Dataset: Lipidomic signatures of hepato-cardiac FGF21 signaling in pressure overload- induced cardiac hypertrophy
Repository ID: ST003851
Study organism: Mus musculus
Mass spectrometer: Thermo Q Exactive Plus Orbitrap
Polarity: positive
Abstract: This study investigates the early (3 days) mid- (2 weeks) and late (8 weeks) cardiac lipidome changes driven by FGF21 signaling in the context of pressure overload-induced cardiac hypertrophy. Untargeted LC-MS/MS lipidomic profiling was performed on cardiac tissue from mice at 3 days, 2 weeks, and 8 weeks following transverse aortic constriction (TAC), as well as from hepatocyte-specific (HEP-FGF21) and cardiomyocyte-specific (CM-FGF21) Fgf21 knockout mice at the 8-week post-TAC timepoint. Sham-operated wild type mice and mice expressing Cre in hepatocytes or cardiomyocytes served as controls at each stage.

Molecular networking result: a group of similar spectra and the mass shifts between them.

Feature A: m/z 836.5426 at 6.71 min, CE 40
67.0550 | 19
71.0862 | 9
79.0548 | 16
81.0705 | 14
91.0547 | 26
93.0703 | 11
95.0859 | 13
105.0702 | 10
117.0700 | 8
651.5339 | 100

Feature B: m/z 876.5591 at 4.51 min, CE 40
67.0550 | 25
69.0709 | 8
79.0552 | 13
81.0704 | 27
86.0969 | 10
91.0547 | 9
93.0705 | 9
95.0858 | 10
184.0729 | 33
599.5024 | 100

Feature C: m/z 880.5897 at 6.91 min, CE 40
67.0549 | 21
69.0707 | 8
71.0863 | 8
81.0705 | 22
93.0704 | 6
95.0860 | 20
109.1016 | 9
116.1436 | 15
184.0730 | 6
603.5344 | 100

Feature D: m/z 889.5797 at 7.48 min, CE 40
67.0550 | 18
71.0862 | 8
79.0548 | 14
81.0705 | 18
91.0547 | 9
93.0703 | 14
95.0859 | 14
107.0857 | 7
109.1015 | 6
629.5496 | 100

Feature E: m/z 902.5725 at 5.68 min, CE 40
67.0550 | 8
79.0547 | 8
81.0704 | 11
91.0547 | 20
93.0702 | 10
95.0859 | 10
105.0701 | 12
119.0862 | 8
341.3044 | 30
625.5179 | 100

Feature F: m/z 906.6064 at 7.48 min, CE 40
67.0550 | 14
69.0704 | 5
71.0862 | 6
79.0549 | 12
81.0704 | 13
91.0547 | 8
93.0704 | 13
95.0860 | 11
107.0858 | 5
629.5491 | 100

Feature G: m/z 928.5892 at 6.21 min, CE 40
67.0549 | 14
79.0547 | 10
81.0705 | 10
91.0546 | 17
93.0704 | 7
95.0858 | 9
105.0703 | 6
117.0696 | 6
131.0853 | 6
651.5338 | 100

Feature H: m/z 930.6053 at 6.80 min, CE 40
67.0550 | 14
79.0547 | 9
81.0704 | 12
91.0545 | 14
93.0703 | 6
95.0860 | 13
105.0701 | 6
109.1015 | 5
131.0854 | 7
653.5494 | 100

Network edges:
G = A +C3H8O3 (92.0466)
H = G +H2 (2.0161)
G = C +C4 (47.9996)
G = E +C2H2 (26.0168)
H = F +C2 (23.9988)
C = B +H4 (4.0306)
F = D +H3N (17.0267)

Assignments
A: [M+H]+ of PS 40:6, C46H78NO10P (rule-based lipid annotation).
G: [M+NH4]+ of PI 40:6, C49H83O13P (rule-based lipid annotation).
H: Level 3: PI 40:5 | C49H85O13P | [M+NH4]+. Sum composition; the individual chains are not resolved.
C: Assigned ions: 603.5344 C39H71O4+, 81.0705 C6H9+, 67.0549 C5H7+. C45H87NO13P+; most likely C45H83O13P as [M+NH4]+. No structure assigned. Class: Glycerophospholipids. (p = 0.93)
E: C47H85NO13P+; most likely C47H81O13P as [M+NH4]+. No structure assigned.
F: Fragment formulas: 629.5491 C41H73O4+, 93.0704 C7H9+, 81.0704 C6H9+, 67.0550 C5H7+. Fragments are those of a phosphatidylinositol. Mass fits PI 38:3, C47H85O13P, as [M+NH4]+.
B: Peaks explained: 599.5024 C39H67O4+, 81.0704 C6H9+. Lipid: PI 36:4 (C45H79O13P, [M+NH4]+).
D: Fragments: 629.5496 C41H73O4+, 81.0705 C6H9+, 67.0550 C5H7+. C47H86O13P+; most likely C47H85O13P as [M+H]+. No structure assigned. (p = 0.97)
